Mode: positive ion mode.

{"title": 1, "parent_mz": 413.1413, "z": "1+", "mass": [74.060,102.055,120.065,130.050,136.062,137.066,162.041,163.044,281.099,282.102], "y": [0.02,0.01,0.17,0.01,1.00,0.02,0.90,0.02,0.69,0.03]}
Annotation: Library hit: N6-Threonylcarbamoyladenosine; C15H20N6O8; [M+H]+; CC(O)C(NC(=O)Nc1ncnc2c1ncn2C1OC(CO)C(O)C1O)C(=O)O. Compound class: Purine nucleosides. tR 94 s.
Peak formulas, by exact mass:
- m/z 281.099 C10H13N6O4+ (piece *n1cnc2c(NC(=O)NC(C(=O)O)C(C)O)ncnc21)
- m/z 162.041 C6H4N5O+
- m/z 136.062 C5H6N5+ protonated adenine
- m/z 120.065 C4H10NO3+ (piece *NC(C(=O)O)C(C)O)
- m/z 102.055 C4H8NO2+
- m/z 74.060 C3H8NO+

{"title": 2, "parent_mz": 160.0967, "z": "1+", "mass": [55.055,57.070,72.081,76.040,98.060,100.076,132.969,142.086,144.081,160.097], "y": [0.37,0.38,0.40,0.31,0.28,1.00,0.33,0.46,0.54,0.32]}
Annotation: Ion C7H14NO3+, likely [M+H]+ of C7H13NO3; structure open. tR 95 s.
Peak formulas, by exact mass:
- m/z 160.097 precursor
- m/z 142.086 C7H12NO2+ (H2O lost)
- m/z 100.076 C5H10NO+ (C2H4O2 lost)
- m/z 98.060 C5H8NO+ (C2H6O2 lost)
- m/z 76.040 C2H6NO2+ (C5H8O lost)
- m/z 72.081 C4H10N+ (C3H4O3 lost)
- m/z 57.070 C4H9+
- m/z 55.055 C4H7+
Candidates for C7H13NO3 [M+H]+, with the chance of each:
- Gly-C5:0, CCCCC(=O)NCC(=O)O 16%
- 2-methylbutyrylglycine, CCC(C)C(=O)NCC(=O)O 4%
- not listed 80%

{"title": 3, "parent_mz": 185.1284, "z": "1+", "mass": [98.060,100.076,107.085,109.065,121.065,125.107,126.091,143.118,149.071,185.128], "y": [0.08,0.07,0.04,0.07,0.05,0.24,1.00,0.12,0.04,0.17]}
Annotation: Composition C9H17N2O2+; not identified further. tR 96 s.
Peak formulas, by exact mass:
- m/z 185.128 precursor
- m/z 143.118 C7H15N2O+ (C2H2O lost)
- m/z 126.091 C7H12NO+ (C2H5NO lost)
- m/z 125.107 C7H13N2+ (C2H4O2 lost)
- m/z 121.065 C8H9O+ (CH8N2O lost)
- m/z 109.065 C7H9O+ (C2H8N2O lost)
- m/z 100.076 C5H10NO+ (C4H7NO lost)
- m/z 98.060 C5H8NO+ (C4H9NO lost)

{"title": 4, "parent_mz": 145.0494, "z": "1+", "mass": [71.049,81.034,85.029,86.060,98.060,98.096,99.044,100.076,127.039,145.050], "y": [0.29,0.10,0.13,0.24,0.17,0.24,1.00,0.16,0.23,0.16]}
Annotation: Composition C6H9O4+; not identified further. tR 98 s.
Peak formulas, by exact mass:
- m/z 145.050 precursor
- m/z 127.039 C6H7O3+ (H2O lost)
- m/z 99.044 C5H7O2+ (CH2O2 lost)
- m/z 85.029 C4H5O2+ (C2H4O2 lost)
- m/z 81.034 C5H5O+ (CH2O2 + H2O lost)
- m/z 71.049 C4H7O+ (C2H2O3 lost)

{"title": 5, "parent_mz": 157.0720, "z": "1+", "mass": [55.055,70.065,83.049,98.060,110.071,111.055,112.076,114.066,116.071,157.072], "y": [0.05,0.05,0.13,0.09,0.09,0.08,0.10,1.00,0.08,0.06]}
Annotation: Composition C5H9N4O2+; not identified further. tR 98 s.
Peak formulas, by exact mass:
- m/z 157.072 precursor
- m/z 114.066 C4H8N3O+ (HNCO lost)
- m/z 70.065 C4H8N+ (CHN3O2 lost)

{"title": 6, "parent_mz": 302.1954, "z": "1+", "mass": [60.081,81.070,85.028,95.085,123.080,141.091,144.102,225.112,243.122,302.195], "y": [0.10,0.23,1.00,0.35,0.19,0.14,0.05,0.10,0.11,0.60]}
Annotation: acylcarnitine; CAR 8:1;O; C15H27NO5; [M+H]+. tR 100 s.
Peak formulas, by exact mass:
- m/z 302.195 precursor
- m/z 243.122 C12H19O5+ (C3H9N lost)
- m/z 225.112 C12H17O4+ (C3H11NO lost)
- m/z 144.102 C7H14NO2+
- m/z 141.091 C8H13O2+
- m/z 123.080 C8H11O+
- m/z 95.085 C7H11+
- m/z 85.028 C4H5O2+
- m/z 81.070 C6H9+
- m/z 60.081 C3H10N+

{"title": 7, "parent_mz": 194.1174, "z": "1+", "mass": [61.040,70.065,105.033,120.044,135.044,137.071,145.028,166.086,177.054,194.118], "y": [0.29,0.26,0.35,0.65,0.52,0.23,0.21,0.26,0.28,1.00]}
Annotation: Ion C11H16NO2+, likely [M+H]+ of C11H15NO2; structure open. tR 101 s.
Peak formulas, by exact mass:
- m/z 194.118 precursor
- m/z 166.086 C9H12NO2+ (C2H4 lost)
- m/z 135.044 C8H7O2+ (C3H9N lost)
- m/z 120.044 C7H6NO+ (C4H10O lost)
- m/z 105.033 C7H5O+ (C4H11NO lost)
- m/z 70.065 C4H8N+

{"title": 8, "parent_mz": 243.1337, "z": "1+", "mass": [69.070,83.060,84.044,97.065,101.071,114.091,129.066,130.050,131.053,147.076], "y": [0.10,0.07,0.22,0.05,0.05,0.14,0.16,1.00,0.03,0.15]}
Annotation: Ion C11H19N2O4+, likely [M+H]+ of C11H18N2O4; structure open. Likely class: Carboxylic acids and derivatives. tR 101 s.
Peak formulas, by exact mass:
- m/z 147.076 C5H11N2O3+ (C6H8O lost)
- m/z 130.050 C5H8NO3+
- m/z 129.066 C5H9N2O2+
- m/z 114.091 C6H12NO+
- m/z 101.071 C4H9N2O+
- m/z 97.065 C6H9O+
- m/z 84.044 C4H6NO+
- m/z 83.060 C4H7N2+
- m/z 69.070 C5H9+

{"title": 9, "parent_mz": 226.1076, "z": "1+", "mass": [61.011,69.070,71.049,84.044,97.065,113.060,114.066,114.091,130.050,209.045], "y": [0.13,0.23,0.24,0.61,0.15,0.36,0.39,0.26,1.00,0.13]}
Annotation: Composition C11H16NO4+; not identified further. Likely class: Carboxylic acids and derivatives. tR 102 s.
Peak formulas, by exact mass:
- m/z 130.050 C5H8NO3+ (C6H8O lost)
- m/z 114.091 C6H12NO+
- m/z 113.060 C6H9O2+
- m/z 97.065 C6H9O+
- m/z 84.044 C4H6NO+
- m/z 71.049 C4H7O+
- m/z 69.070 C5H9+

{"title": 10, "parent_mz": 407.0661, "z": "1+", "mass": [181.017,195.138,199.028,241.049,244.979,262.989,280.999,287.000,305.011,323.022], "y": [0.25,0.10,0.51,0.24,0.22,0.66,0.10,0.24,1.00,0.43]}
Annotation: Unknown. tR 102 s.

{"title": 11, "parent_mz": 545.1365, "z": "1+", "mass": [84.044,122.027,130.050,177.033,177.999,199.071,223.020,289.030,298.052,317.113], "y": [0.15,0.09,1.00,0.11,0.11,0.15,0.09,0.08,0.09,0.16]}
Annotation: Ion C21H29N4O9S2+, likely [M+H]+ of C21H28N4O9S2; structure open. Likely class: Carboxylic acids and derivatives. tR 103 s.
Peak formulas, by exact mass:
- m/z 199.071 C8H11N2O4+
- m/z 130.050 C5H8NO3+
- m/z 122.027 C3H8NO2S+
- m/z 84.044 C4H6NO+
Candidates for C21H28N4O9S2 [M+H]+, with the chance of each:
- NC(CSSCC(NC(=O)CCC(NC(=O)Cc1ccccc1)C(=O)O)C(=O)NCC(=O)O)C(=O)O (in silico) 20%
- not listed 80%

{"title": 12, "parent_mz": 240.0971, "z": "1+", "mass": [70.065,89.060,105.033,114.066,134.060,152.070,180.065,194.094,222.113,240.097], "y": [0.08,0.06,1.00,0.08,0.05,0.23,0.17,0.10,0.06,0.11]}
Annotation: Composition C10H14N3O4+; not identified further. tR 103 s.
Peak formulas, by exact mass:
- m/z 240.097 precursor
- m/z 180.065 C9H10NO3+ (CH4N2O lost)
- m/z 152.070 C8H10NO2+ (C2H4N2O2 lost)
- m/z 134.060 C8H8NO+
- m/z 114.066 C4H8N3O+
- m/z 105.033 C7H5O+
- m/z 89.060 C4H9O2+
- m/z 70.065 C4H8N+

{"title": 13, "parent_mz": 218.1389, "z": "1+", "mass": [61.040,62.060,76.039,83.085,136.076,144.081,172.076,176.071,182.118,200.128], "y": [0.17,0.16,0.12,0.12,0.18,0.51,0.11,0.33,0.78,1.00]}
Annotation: Ion formula probably C10H20NO4+. tR 104 s.
Peak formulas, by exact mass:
- m/z 200.128 C10H18NO3+ (H2O lost)
- m/z 182.118 C10H16NO2+ (2 H2O lost)
- m/z 136.076 C8H10NO+ (C2H10O3 lost)
- m/z 83.085 C6H11+
- m/z 76.039 C2H6NO2+
- m/z 62.060 C2H8NO+

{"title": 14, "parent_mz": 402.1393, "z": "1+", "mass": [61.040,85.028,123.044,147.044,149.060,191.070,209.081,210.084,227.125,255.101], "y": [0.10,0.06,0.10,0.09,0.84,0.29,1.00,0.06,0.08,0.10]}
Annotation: Ion C17H24NO10+, likely [M+NH4]+ of C17H20O10; structure open. tR 105 s.
Peak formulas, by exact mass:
- m/z 255.101 C16H15O3+
- m/z 209.081 C11H13O4+
- m/z 191.070 C11H11O3+
- m/z 149.060 C9H9O2+
- m/z 147.044 C9H7O2+
- m/z 123.044 C7H7O2+
- m/z 85.028 C4H5O2+
Candidates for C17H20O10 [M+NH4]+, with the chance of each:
- O=C1CCC(Cc2ccc(O)c(OC3OC(C(=O)O)C(O)C(O)C3O)c2)O1 18%
- O=C1CCC(Cc2ccc(OC3OC(C(=O)O)C(O)C(O)C3O)c(O)c2)O1 10%
- not listed 72%

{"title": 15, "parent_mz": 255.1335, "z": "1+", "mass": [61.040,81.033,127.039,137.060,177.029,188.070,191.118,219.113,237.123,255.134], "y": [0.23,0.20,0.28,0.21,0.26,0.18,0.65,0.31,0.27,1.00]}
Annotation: Ion C12H19N2O4+, likely [M+H]+ of C12H18N2O4; structure open. tR 106 s.
Peak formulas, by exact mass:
- m/z 255.134 precursor
- m/z 237.123 C12H17N2O3+ (H2O lost)
- m/z 219.113 C12H15N2O2+ (2 H2O lost)
- m/z 191.118 C11H15N2O+ (CH2O2 + H2O lost)
- m/z 188.070 C11H10NO2+ (CH9NO2 lost)
- m/z 137.060 C8H9O2+
- m/z 127.039 C6H7O3+
- m/z 81.033 C5H5O+
Candidates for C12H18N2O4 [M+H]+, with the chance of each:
- pyrraline, NC(CCCCn1c(C=O)ccc1CO)C(=O)O 7%
- CC(C)Cc1ncc(CC(C)C(=O)O)n(O)c1=O (in silico) 4%
- not listed 89%

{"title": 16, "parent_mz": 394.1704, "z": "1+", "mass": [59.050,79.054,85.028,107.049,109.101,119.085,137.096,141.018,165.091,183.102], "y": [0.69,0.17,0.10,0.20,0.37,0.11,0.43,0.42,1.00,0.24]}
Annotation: Ion C16H28NO10+, likely [M+NH4]+ of C16H24O10; structure open. tR 106 s.
Peak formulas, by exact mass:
- m/z 183.102 C10H15O3+
- m/z 165.091 C10H13O2+
- m/z 141.018 C6H5O4+
- m/z 137.096 C9H13O+
- m/z 119.085 C9H11+
- m/z 109.101 C8H13+
- m/z 107.049 C7H7O+
- m/z 85.028 C4H5O2+
- m/z 79.054 C6H7+
- m/z 59.050 C3H7O+

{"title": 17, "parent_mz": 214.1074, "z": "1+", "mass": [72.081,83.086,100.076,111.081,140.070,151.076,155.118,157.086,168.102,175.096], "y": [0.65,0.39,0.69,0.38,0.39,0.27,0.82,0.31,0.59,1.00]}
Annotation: Composition C10H16NO4+; not identified further. tR 106 s.
Peak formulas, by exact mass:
- m/z 175.096 C8H15O4+ (C2HN lost)
- m/z 168.102 C9H14NO2+ (CH2O2 lost)
- m/z 157.086 C8H13O3+ (C2H3NO lost)
- m/z 151.076 C9H11O2+ (CH5NO2 lost)
- m/z 140.070 C7H10NO2+ (C3H6O2 lost)
- m/z 111.081 C7H11O+
- m/z 100.076 C5H10NO+
- m/z 83.086 C6H11+
- m/z 72.081 C4H10N+
Candidates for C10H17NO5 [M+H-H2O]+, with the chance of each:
- Suberyl glycine, O=C(O)CCCCCCC(=O)NCC(=O)O 30%
- not listed 70%

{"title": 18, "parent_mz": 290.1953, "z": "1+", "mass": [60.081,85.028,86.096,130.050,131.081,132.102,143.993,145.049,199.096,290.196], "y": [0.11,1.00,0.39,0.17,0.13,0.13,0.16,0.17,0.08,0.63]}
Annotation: Level 3: CAR 7:0;O | C14H27NO5 | [M+H]+. tR 108 s.
Peak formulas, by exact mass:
- m/z 290.196 precursor
- m/z 145.049 C6H9O4+
- m/z 132.102 C6H14NO2+
- m/z 130.050 C5H8NO3+
- m/z 86.096 C5H12N+
- m/z 85.028 C4H5O2+
- m/z 60.081 C3H10N+

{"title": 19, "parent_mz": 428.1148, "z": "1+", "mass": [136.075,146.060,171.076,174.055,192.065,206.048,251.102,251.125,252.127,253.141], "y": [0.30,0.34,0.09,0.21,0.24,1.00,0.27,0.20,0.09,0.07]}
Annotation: No confident match or formula. tR 108 s.

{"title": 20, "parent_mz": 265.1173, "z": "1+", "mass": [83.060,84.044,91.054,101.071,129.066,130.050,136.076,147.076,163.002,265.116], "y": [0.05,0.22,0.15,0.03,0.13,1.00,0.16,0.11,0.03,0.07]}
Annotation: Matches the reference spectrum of Phenylacetylglutamine. Formula C13H16N2O4, ion [M+H]+, structure NC(=O)CCC(NC(=O)Cc1ccccc1)C(=O)O. Compound class: Organic acids and derivatives / Carboxylic acids and derivatives. tR 111 s.
Peak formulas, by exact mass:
- m/z 265.116 precursor
- m/z 147.076 C5H11N2O3+ (piece *NC(CCC(N)=O)C(=O)O)
- m/z 136.076 C8H10NO+ (piece *NC(=O)Cc1ccccc1)
- m/z 130.050 C5H8NO3+ (piece *C(CCC(N)=O)C(=O)O)
- m/z 129.066 C5H9N2O2+
- m/z 101.071 C4H9N2O+
- m/z 91.054 C7H7+ benzyl/tropylium
- m/z 84.044 C4H6NO+
- m/z 83.060 C4H7N2+

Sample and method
Species: Homo sapiens
Mass spectrometer: Q Exactive
Method: C18 RP-UHPLC, positive mode, Q Exactive
Clinical group: no diabetes, overweight
Material: urine
Study: IIN - Seed Urine Data
MassIVE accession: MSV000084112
